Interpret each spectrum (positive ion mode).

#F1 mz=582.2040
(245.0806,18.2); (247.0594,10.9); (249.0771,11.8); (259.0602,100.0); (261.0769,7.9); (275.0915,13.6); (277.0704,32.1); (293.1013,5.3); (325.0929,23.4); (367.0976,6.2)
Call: Best ion formula, uncertain: C23H36NO16+. This ion alone may not settle the call. Retention time: 1.9 min.
Peak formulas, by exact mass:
  m/z 245.0806 C14H13O4+
  m/z 247.0594 C13H11O5+
  m/z 249.0771 C13H13O5+
  m/z 259.0602 C14H11O5+
  m/z 261.0769 C14H13O5+
  m/z 275.0915 C15H15O5+
  m/z 277.0704 C14H13O6+
  m/z 293.1013 C15H17O6+
  m/z 325.0929 C15H17O8+

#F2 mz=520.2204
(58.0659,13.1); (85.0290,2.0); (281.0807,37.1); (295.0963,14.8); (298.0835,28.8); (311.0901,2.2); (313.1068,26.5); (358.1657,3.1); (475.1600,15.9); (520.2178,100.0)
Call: Ion formula C26H34NO10+; adduct and structure open. Retention time: 1.9 min.
Peak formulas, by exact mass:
  m/z 58.0659 C3H8N+
  m/z 85.0290 C4H5O2+
  m/z 281.0807 C17H13O4+
  m/z 295.0963 C18H15O4+
  m/z 298.0835 C17H14O5+•
  m/z 311.0901 C18H15O5+
  m/z 313.1068 C18H17O5+
  m/z 358.1657 C20H24NO5+
  m/z 475.1600 C24H27O10+ loss of C2H7N
  m/z 520.2178 C26H34NO10+ (precursor)

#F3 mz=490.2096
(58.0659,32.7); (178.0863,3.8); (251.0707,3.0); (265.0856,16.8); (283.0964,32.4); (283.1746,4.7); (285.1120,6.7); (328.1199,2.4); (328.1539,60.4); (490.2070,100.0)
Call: Ion formula C25H32NO9+; adduct and structure open. Retention time: 1.9 min.
Peak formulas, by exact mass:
  m/z 58.0659 C3H8N+
  m/z 178.0863 C10H12NO2+
  m/z 251.0707 C16H11O3+
  m/z 265.0856 C17H13O3+
  m/z 283.0964 C17H15O4+
  m/z 285.1120 C17H17O4+
  m/z 328.1539 C19H22NO4+
  m/z 490.2070 C25H32NO9+ (precursor)

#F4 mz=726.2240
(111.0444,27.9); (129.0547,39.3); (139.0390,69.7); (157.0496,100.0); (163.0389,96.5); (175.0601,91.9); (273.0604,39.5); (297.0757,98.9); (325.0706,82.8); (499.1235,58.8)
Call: C32H40NO18+; most likely C32H36O18 as [M+NH4]+. No structure assigned. Retention time: 1.9 min.
Peak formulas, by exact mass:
  m/z 111.0444 C6H7O2+
  m/z 129.0547 C6H9O3+
  m/z 139.0390 C7H7O3+
  m/z 157.0496 C7H9O4+
  m/z 163.0389 C9H7O3+
  m/z 175.0601 C7H11O5+
  m/z 273.0604 C11H13O8+
  m/z 297.0757 C17H13O5+
  m/z 325.0706 C18H13O6+
  m/z 499.1235 C25H23O11+

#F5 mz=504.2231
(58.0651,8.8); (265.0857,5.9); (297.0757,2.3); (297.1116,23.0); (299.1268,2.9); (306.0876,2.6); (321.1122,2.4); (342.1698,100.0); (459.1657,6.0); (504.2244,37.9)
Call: Ion formula C26H34NO9+; adduct and structure open. Retention time: 1.9 min.
Peak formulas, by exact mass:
  m/z 58.0651 C3H8N+
  m/z 265.0857 C17H13O3+
  m/z 297.1116 C18H17O4+
  m/z 342.1698 C20H24NO4+
  m/z 459.1657 C24H27O9+ loss of C2H7N
  m/z 504.2244 C26H34NO9+ (precursor)

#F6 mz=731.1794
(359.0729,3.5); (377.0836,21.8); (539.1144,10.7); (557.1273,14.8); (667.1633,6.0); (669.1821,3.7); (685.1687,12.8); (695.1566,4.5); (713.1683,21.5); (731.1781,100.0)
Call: Ion formula C32H36NaO18+; adduct and structure open. Retention time: 2.0 min.
Peak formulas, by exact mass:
  m/z 359.0729 C16H16NaO8+
  m/z 377.0836 C16H18NaO9+
  m/z 539.1144 C25H24NaO12+
  m/z 667.1633 C31H32NaO15+ loss of CH2O2 + H2O
  m/z 669.1821 C31H34NaO15+ loss of CH2O3
  m/z 713.1683 C32H34NaO17+ loss of H2O
  m/z 731.1781 C32H36NaO18+ (precursor)

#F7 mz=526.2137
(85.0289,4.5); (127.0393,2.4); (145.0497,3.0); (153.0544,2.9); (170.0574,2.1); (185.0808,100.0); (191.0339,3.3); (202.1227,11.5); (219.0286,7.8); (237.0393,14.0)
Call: Ion formula C21H36NO14+; adduct and structure open. Retention time: 2.1 min.
Peak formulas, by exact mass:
  m/z 85.0289 C4H5O2+
  m/z 185.0808 C9H13O4+
  m/z 202.1227 C13H16NO+
  m/z 219.0286 C11H7O5+
  m/z 237.0393 C11H9O6+

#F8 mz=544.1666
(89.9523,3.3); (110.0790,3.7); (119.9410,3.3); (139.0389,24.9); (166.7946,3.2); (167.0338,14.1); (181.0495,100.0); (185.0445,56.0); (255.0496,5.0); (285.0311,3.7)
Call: C23H30NO14+; most likely C23H26O14 as [M+NH4]+. No structure assigned. Retention time: 2.3 min.
Peak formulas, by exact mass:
  m/z 139.0389 C7H7O3+
  m/z 167.0338 C8H7O4+
  m/z 181.0495 C9H9O4+
  m/z 185.0445 C8H9O5+
  m/z 255.0496 C11H11O7+

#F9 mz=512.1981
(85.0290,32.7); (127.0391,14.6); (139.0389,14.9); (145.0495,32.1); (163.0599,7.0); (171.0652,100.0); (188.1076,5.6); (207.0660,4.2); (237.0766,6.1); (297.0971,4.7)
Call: C20H34NO14+; most likely C20H30O14 as [M+NH4]+. No structure assigned. Retention time: 2.3 min.
Peak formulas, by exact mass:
  m/z 85.0290 C4H5O2+
  m/z 127.0391 C6H7O3+
  m/z 139.0389 C7H7O3+
  m/z 145.0495 C6H9O4+
  m/z 163.0599 C6H11O5+
  m/z 171.0652 C8H11O4+
  m/z 188.1076 C12H14NO+
  m/z 207.0660 C11H11O4+
  m/z 237.0766 C12H13O5+

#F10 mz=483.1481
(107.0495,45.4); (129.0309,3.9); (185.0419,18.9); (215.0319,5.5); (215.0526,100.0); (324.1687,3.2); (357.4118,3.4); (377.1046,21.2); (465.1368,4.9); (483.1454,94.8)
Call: C20H28NaO12+; most likely C20H28O12 as [M+Na]+. No structure assigned. Retention time: 2.5 min.
Peak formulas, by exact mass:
  m/z 107.0495 C7H7O+
  m/z 185.0419 C6H10NaO5+
  m/z 215.0319 C10H8NaO4+
  m/z 215.0526 C7H12NaO6+
  m/z 377.1046 C13H22NaO11+
  m/z 465.1368 C20H26NaO11+ loss of H2O
  m/z 483.1454 C20H28NaO12+ (precursor)

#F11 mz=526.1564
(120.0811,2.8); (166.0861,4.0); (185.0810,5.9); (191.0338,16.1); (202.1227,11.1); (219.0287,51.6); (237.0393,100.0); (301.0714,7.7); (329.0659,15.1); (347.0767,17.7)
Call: C23H28NO13+; most likely C23H24O13 as [M+NH4]+. No structure assigned. Retention time: 2.5 min.
Peak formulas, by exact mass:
  m/z 166.0861 C9H12NO2+
  m/z 185.0810 C9H13O4+
  m/z 191.0338 C10H7O4+
  m/z 202.1227 C13H16NO+
  m/z 219.0287 C11H7O5+
  m/z 237.0393 C11H9O6+
  m/z 301.0714 C16H13O6+
  m/z 329.0659 C17H13O7+
  m/z 347.0767 C17H15O8+

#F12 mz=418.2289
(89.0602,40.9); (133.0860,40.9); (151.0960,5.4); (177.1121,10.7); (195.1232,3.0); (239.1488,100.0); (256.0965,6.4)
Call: C16H36NO11+; most likely C16H32O11 as [M+NH4]+. No structure assigned. Likely class: Organooxygen compounds. Retention time: 2.6 min.
Peak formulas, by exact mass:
  m/z 89.0602 C4H9O2+
  m/z 133.0860 C6H13O3+
  m/z 151.0960 C6H15O4+
  m/z 177.1121 C8H17O4+
  m/z 239.1488 C10H23O6+
Ranked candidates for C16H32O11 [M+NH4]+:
  OCCOCCOCCOCCOCCOC1OC(CO)C(O)C(O)C1O (in silico), p=20%
  other, p=80%

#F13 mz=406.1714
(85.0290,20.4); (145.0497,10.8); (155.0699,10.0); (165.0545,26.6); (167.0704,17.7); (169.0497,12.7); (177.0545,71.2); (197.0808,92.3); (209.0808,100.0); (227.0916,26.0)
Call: C17H28NO10+; most likely C17H24O10 as [M+NH4]+. No structure assigned. Retention time: 2.8 min.
Peak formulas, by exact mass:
  m/z 85.0290 C4H5O2+
  m/z 145.0497 C6H9O4+
  m/z 155.0699 C8H11O3+
  m/z 165.0545 C9H9O3+
  m/z 167.0704 C9H11O3+
  m/z 169.0497 C8H9O4+
  m/z 177.0545 C10H9O3+
  m/z 197.0808 C10H13O4+
  m/z 209.0808 C11H13O4+
  m/z 227.0916 C11H15O5+
Ranked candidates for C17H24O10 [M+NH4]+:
  COc1cc(C2OC3C(OC2CO)OC(CO)C(O)C3O)cc(OC)c1O, p=7%
  COc1ccc(C2OC3C(OC2CO)OC(CO)C(O)C3O)c(OC)c1O, p=6%
  other, p=87%

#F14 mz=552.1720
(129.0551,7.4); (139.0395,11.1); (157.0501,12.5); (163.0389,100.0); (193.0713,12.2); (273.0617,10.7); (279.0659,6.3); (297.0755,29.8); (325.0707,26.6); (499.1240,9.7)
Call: C25H30NO13+; most likely C25H26O13 as [M+NH4]+. No structure assigned. Retention time: 2.8 min.
Peak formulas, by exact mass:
  m/z 129.0551 C6H9O3+
  m/z 139.0395 C7H7O3+
  m/z 157.0501 C7H9O4+
  m/z 163.0389 C9H7O3+
  m/z 193.0713 C7H13O6+
  m/z 273.0617 C11H13O8+
  m/z 279.0659 C17H11O4+
  m/z 297.0755 C17H13O5+
  m/z 325.0707 C18H13O6+
  m/z 499.1240 C25H23O11+ loss of 2 H2O + NH3

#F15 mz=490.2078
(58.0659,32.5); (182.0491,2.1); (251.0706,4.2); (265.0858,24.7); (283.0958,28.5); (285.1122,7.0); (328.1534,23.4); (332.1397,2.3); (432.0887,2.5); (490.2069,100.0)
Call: Ion formula C25H32NO9+; adduct and structure open. Retention time: 2.9 min.
Peak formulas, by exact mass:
  m/z 58.0659 C3H8N+
  m/z 251.0706 C16H11O3+
  m/z 265.0858 C17H13O3+
  m/z 283.0958 C17H15O4+
  m/z 285.1122 C17H17O4+
  m/z 328.1534 C19H22NO4+
  m/z 490.2069 C25H32NO9+ (precursor)

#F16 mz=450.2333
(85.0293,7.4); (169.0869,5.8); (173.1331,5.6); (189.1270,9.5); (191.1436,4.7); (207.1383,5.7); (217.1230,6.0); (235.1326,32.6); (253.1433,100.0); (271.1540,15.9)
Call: C20H36NO10+; most likely C20H32O10 as [M+NH4]+. No structure assigned. Retention time: 3.1 min.
Peak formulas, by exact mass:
  m/z 85.0293 C4H5O2+
  m/z 169.0869 C9H13O3+
  m/z 173.1331 C13H17+
  m/z 189.1270 C13H17O+
  m/z 191.1436 C13H19O+
  m/z 207.1383 C13H19O2+
  m/z 217.1230 C14H17O2+
  m/z 235.1326 C14H19O3+
  m/z 253.1433 C14H21O4+
  m/z 271.1540 C14H23O5+

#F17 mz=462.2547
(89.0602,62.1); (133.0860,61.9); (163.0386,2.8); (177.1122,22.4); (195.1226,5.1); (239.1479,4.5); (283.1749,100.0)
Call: C18H40NO12+; most likely C18H36O12 as [M+NH4]+. No structure assigned. Retention time: 3.1 min.
Peak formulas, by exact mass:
  m/z 89.0602 C4H9O2+
  m/z 133.0860 C6H13O3+
  m/z 177.1122 C8H17O4+
  m/z 195.1226 C8H19O5+
  m/z 283.1749 C12H27O7+
Ranked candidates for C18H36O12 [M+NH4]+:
  OCCOCCOCCOCCOCCOCCOC1OC(CO)C(O)C(O)C1O (in silico), p=20%
  other, p=80%

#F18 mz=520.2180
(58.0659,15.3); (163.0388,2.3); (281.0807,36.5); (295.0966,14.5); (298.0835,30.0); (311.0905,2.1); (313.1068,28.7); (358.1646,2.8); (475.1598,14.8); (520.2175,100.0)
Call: Ion formula C26H34NO10+; adduct and structure open. Retention time: 3.3 min.
Peak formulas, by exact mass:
  m/z 58.0659 C3H8N+
  m/z 163.0388 C9H7O3+
  m/z 281.0807 C17H13O4+
  m/z 295.0966 C18H15O4+
  m/z 298.0835 C17H14O5+•
  m/z 311.0905 C18H15O5+
  m/z 313.1068 C18H17O5+
  m/z 358.1646 C20H24NO5+
  m/z 475.1598 C24H27O10+ loss of C2H7N
  m/z 520.2175 C26H34NO10+ (precursor)

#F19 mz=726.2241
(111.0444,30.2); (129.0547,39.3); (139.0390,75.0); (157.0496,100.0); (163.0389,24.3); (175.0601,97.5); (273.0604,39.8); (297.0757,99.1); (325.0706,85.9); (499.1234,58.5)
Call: C32H40NO18+; most likely C32H36O18 as [M+NH4]+. No structure assigned. Retention time: 3.3 min.
Peak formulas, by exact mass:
  m/z 111.0444 C6H7O2+
  m/z 129.0547 C6H9O3+
  m/z 139.0390 C7H7O3+
  m/z 157.0496 C7H9O4+
  m/z 163.0389 C9H7O3+
  m/z 175.0601 C7H11O5+
  m/z 273.0604 C11H13O8+
  m/z 297.0757 C17H13O5+
  m/z 325.0706 C18H13O6+
  m/z 499.1234 C25H23O11+
Ranked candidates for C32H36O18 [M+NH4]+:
  O=C(OC1CC(O)(C(=O)O)CC(O)C1O)C1C(C(=O)OC2CC(O)(C(=O)O)CC(O)C2O)C(c2ccc(O)c(O)c2)C1c1ccc(O)c(O)c1, p=12%
  other, p=88%

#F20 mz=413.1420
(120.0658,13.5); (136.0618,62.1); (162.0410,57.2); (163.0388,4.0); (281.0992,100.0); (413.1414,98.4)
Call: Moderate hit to N6-Threonylcarbamoyladenosine, CC(O)C(NC(=O)Nc1ncnc2c1ncn2C1OC(CO)C(O)C1O)C(=O)O; C15H20N6O8 as [M+H]+. The formula is firmer than the structure. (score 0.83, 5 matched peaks). Retention time: 3.3 min.
Peak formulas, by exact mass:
  m/z 120.0658 C4H10NO3+
  m/z 136.0618 C5H6N5+
  m/z 162.0410 C6H4N5O+
  m/z 163.0388 C9H7O3+
  m/z 281.0992 C10H13N6O4+
  m/z 413.1414 C15H21N6O8+ (precursor)

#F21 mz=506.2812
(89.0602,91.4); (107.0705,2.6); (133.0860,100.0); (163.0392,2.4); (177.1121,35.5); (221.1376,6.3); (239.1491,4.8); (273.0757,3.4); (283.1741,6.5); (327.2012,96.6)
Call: C20H44NO13+; most likely C20H40O13 as [M+NH4]+. No structure assigned. Likely class: Organooxygen compounds. Retention time: 3.3 min.
Peak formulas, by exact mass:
  m/z 89.0602 C4H9O2+
  m/z 133.0860 C6H13O3+
  m/z 177.1121 C8H17O4+
  m/z 221.1376 C10H21O5+
  m/z 239.1491 C10H23O6+
  m/z 283.1741 C12H27O7+
  m/z 327.2012 C14H31O8+
Ranked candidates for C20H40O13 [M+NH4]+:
  OCCOCCOCCOCCOCCOCCOCCOC1OC(CO)C(O)C(O)C1O (in silico), p=20%
  other, p=80%

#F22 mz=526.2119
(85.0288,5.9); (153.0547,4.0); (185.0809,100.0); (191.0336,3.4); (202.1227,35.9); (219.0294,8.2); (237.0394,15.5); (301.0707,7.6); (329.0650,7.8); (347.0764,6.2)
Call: Ion formula C21H36NO14+; adduct and structure open. Retention time: 3.3 min.
Peak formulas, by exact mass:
  m/z 85.0288 C4H5O2+
  m/z 153.0547 C8H9O3+
  m/z 185.0809 C9H13O4+
  m/z 202.1227 C13H16NO+
  m/z 219.0294 C11H7O5+
  m/z 237.0394 C11H9O6+

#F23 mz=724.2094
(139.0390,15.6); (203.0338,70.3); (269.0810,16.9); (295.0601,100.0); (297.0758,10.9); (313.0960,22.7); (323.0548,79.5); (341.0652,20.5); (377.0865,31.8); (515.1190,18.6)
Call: Ion formula C32H38NO18+; adduct and structure open. Retention time: 3.5 min.
Peak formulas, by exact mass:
  m/z 139.0390 C7H7O3+
  m/z 203.0338 C11H7O4+
  m/z 269.0810 C16H13O4+
  m/z 295.0601 C17H11O5+
  m/z 297.0758 C17H13O5+
  m/z 313.0960 C17H15NO5+•
  m/z 323.0548 C18H11O6+
  m/z 341.0652 C18H13O7+
  m/z 377.0865 C18H17O9+
  m/z 515.1190 C25H23O12+

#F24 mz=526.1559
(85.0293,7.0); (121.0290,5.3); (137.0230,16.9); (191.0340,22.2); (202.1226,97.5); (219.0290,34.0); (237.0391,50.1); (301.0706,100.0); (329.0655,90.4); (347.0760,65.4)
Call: Ion formula C23H28NO13+; adduct and structure open. Retention time: 3.5 min.
Peak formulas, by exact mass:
  m/z 85.0293 C4H5O2+
  m/z 121.0290 C7H5O2+
  m/z 137.0230 C7H5O3+
  m/z 191.0340 C10H7O4+
  m/z 202.1226 C13H16NO+
  m/z 219.0290 C11H7O5+
  m/z 237.0391 C11H9O6+
  m/z 301.0706 C16H13O6+
  m/z 329.0655 C17H13O7+
  m/z 347.0760 C17H15O8+

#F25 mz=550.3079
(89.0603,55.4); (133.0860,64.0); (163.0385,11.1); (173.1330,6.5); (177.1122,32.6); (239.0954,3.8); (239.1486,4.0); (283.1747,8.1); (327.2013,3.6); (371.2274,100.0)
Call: C22H48NO14+; most likely C22H44O14 as [M+NH4]+. No structure assigned. Retention time: 3.5 min.
Peak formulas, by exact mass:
  m/z 89.0603 C4H9O2+
  m/z 133.0860 C6H13O3+
  m/z 163.0385 C9H7O3+
  m/z 173.1330 C13H17+
  m/z 177.1122 C8H17O4+
  m/z 283.1747 C12H27O7+
  m/z 371.2274 C16H35O9+
Ranked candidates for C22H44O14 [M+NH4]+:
  OCCOCCOCCOCCOCCOCCOCCOCCOC1OC(CO)C(O)C(O)C1O (in silico), p=20%
  other, p=80%

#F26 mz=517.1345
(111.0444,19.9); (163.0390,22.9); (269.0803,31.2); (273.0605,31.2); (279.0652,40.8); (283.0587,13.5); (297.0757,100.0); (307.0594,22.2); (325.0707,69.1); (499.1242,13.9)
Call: Ion formula C25H25O12+; adduct and structure open. Retention time: 3.5 min.
Peak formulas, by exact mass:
  m/z 111.0444 C6H7O2+
  m/z 163.0390 C9H7O3+
  m/z 269.0803 C16H13O4+
  m/z 273.0605 C11H13O8+
  m/z 279.0652 C17H11O4+
  m/z 297.0757 C17H13O5+
  m/z 307.0594 C18H11O5+
  m/z 325.0707 C18H13O6+
  m/z 499.1242 C25H23O11+ loss of H2O

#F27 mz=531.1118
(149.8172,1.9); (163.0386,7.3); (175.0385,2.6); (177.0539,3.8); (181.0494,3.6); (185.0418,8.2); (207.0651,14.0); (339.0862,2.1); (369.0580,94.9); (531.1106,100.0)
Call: C23H24NaO13+; most likely C23H24O13 as [M+Na]+. No structure assigned. Retention time: 3.6 min.
Peak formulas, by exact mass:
  m/z 163.0386 C9H7O3+
  m/z 185.0418 C6H10NaO5+
  m/z 207.0651 C11H11O4+
  m/z 369.0580 C17H14NaO8+
  m/z 531.1106 C23H24NaO13+ (precursor)

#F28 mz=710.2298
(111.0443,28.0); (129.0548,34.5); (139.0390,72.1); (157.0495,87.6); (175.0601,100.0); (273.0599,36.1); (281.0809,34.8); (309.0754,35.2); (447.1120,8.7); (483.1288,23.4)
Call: C32H40NO17+; most likely C32H36O17 as [M+NH4]+. No structure assigned. Retention time: 3.6 min.
Peak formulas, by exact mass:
  m/z 111.0443 C6H7O2+
  m/z 129.0548 C6H9O3+
  m/z 139.0390 C7H7O3+
  m/z 157.0495 C7H9O4+
  m/z 175.0601 C7H11O5+
  m/z 273.0599 C11H13O8+
  m/z 281.0809 C17H13O4+
  m/z 309.0754 C18H13O5+
  m/z 447.1120 C18H23O13+
  m/z 483.1288 C25H23O10+

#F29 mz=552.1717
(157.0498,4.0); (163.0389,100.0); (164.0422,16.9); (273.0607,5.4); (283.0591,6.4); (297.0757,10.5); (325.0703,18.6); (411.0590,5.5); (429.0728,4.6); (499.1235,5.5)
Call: C25H30NO13+; most likely C25H26O13 as [M+NH4]+. No structure assigned. Retention time: 3.6 min.
Peak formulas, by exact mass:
  m/z 157.0498 C7H9O4+
  m/z 163.0389 C9H7O3+
  m/z 273.0607 C11H13O8+
  m/z 283.0591 C16H11O5+
  m/z 297.0757 C17H13O5+
  m/z 325.0703 C18H13O6+
  m/z 499.1235 C25H23O11+ loss of 2 H2O + NH3

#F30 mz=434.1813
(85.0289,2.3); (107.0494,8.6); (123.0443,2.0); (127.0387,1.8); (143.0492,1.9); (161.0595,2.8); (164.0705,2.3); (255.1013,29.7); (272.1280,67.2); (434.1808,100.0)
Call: Ion formula C22H28NO8+; adduct and structure open. Retention time: 3.7 min.
Peak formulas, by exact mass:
  m/z 107.0494 C7H7O+
  m/z 161.0595 C10H9O2+
  m/z 255.1013 C16H15O3+
  m/z 272.1280 C16H18NO3+
  m/z 434.1808 C22H28NO8+ (precursor)

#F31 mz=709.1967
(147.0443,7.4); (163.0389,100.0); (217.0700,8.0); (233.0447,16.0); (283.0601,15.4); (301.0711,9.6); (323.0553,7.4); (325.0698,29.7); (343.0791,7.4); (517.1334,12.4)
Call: Ion formula C32H37O18+; adduct and structure open. This ion alone may not settle the call. Retention time: 3.7 min.
Peak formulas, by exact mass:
  m/z 147.0443 C9H7O2+
  m/z 163.0389 C9H7O3+
  m/z 217.0700 C9H13O6+
  m/z 233.0447 C12H9O5+
  m/z 283.0601 C16H11O5+
  m/z 301.0711 C16H13O6+
  m/z 323.0553 C18H11O6+
  m/z 325.0698 C18H13O6+
  m/z 517.1334 C25H25O12+

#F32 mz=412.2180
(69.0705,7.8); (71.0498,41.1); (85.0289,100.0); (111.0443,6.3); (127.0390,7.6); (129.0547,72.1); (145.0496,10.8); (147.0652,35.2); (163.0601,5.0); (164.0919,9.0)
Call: C17H34NO10+; most likely C17H30O10 as [M+NH4]+. No structure assigned. Retention time: 3.7 min.
Peak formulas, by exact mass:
  m/z 69.0705 C5H9+
  m/z 71.0498 C4H7O+
  m/z 85.0289 C4H5O2+
  m/z 111.0443 C6H7O2+
  m/z 127.0390 C6H7O3+
  m/z 129.0547 C6H9O3+
  m/z 145.0496 C6H9O4+
  m/z 147.0652 C6H11O4+
  m/z 163.0601 C6H11O5+
  m/z 164.0919 C6H14NO4+
Ranked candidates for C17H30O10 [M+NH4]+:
  C=C(C)CCOC1OC(COC2OC(C)C(O)C(O)C2O)C(O)C(O)C1O (in silico), p=11%
  C=CC(C)(C)OC1OC(COC2OC(C)C(O)C(O)C2O)C(O)C(O)C1O, p=6%
  C=C(C)CCOC1OC(CO)C(O)C(O)C1OC1OC(C)C(O)C(O)C1O (in silico), p=4%
  other, p=79%

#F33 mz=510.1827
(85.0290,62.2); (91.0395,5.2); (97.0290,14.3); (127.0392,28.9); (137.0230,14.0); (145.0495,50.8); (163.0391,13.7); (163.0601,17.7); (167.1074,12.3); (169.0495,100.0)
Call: C20H32NO14+; most likely C20H28O14 as [M+NH4]+. No structure assigned. Retention time: 3.8 min.
Peak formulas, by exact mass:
  m/z 85.0290 C4H5O2+
  m/z 91.0395 C3H7O3+
  m/z 97.0290 C5H5O2+
  m/z 127.0392 C6H7O3+
  m/z 137.0230 C7H5O3+
  m/z 145.0495 C6H9O4+
  m/z 163.0391 C9H7O3+
  m/z 163.0601 C6H11O5+
  m/z 167.1074 C10H15O2+
  m/z 169.0495 C8H9O4+

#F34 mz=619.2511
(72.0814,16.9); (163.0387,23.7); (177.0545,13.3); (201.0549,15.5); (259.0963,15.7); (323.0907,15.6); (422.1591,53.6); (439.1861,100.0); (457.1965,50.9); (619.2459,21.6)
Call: C30H39N2O12+; most likely C30H38N2O12 as [M+H]+. No structure assigned. Retention time: 3.8 min.
Peak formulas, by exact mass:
  m/z 72.0814 C4H10N+
  m/z 163.0387 C9H7O3+
  m/z 177.0545 C10H9O3+
  m/z 201.0549 C12H9O3+
  m/z 259.0963 C15H15O4+
  m/z 323.0907 C19H15O5+
  m/z 422.1591 C24H24NO6+
  m/z 439.1861 C24H27N2O6+
  m/z 457.1965 C24H29N2O7+
  m/z 619.2459 C30H39N2O12+ (precursor)

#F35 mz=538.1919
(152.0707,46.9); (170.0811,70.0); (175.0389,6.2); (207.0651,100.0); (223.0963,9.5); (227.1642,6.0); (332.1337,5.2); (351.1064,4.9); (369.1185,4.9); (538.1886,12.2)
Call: C25H32NO12+; most likely C25H31NO12 as [M+H]+. No structure assigned. Retention time: 3.9 min.
Peak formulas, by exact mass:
  m/z 152.0707 C8H10NO2+
  m/z 170.0811 C8H12NO3+
  m/z 175.0389 C10H7O3+
  m/z 207.0651 C11H11O4+
  m/z 223.0963 C12H15O4+
  m/z 227.1642 C13H23O3+
  m/z 332.1337 C14H22NO8+
  m/z 351.1064 C17H19O8+
  m/z 369.1185 C17H21O9+
  m/z 538.1886 C25H32NO12+ (precursor)
Ranked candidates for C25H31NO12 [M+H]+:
  COc1cc(C=CC(=O)OCC2OC(OCc3cnc(C)c(O)c3CO)C(O)C(O)C2O)cc(OC)c1O (in silico), p=19%
  other, p=81%

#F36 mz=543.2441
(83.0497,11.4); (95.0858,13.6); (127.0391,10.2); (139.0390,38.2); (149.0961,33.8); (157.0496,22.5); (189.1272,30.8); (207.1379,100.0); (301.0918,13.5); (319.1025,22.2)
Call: Ion formula C26H39O12+; adduct and structure open. Retention time: 3.9 min.
Peak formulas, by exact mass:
  m/z 83.0497 C5H7O+
  m/z 95.0858 C7H11+
  m/z 127.0391 C6H7O3+
  m/z 139.0390 C7H7O3+
  m/z 149.0961 C10H13O+
  m/z 157.0496 C7H9O4+
  m/z 189.1272 C13H17O+
  m/z 207.1379 C13H19O2+
  m/z 301.0918 C13H17O8+
  m/z 319.1025 C13H19O9+

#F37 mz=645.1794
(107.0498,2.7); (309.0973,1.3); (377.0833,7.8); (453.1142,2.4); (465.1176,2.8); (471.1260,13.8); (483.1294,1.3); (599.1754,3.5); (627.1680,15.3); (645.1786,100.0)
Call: C29H34NaO15+; most likely C29H34O15 as [M+Na]+. No structure assigned. Retention time: 4.0 min.
Peak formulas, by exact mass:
  m/z 107.0498 C7H7O+
  m/z 309.0973 C15H17O7+
  m/z 377.0833 C16H18NaO9+
  m/z 453.1142 C22H22NaO9+
  m/z 465.1176 C23H22NaO9+
  m/z 471.1260 C22H24NaO10+
  m/z 483.1294 C25H23O10+
  m/z 599.1754 C28H32NaO13+ loss of CH2O2
  m/z 627.1680 C29H32NaO14+ loss of H2O
  m/z 645.1786 C29H34NaO15+ (precursor)

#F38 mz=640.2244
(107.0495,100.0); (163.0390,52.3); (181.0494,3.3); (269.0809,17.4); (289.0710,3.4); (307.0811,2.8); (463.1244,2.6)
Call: Best ion formula, uncertain: C29H38NO15+. Retention time: 4.0 min.
Peak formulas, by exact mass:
  m/z 107.0495 C7H7O+
  m/z 163.0390 C9H7O3+
  m/z 269.0809 C16H13O4+

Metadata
Organism: Nandina domestica
Mass spectrometer: Orbitrap Fusion
Study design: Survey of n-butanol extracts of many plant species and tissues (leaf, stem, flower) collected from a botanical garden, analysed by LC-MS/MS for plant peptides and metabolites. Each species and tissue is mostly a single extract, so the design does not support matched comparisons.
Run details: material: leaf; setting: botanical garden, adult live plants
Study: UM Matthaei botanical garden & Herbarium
Keywords: Plant peptides
Repository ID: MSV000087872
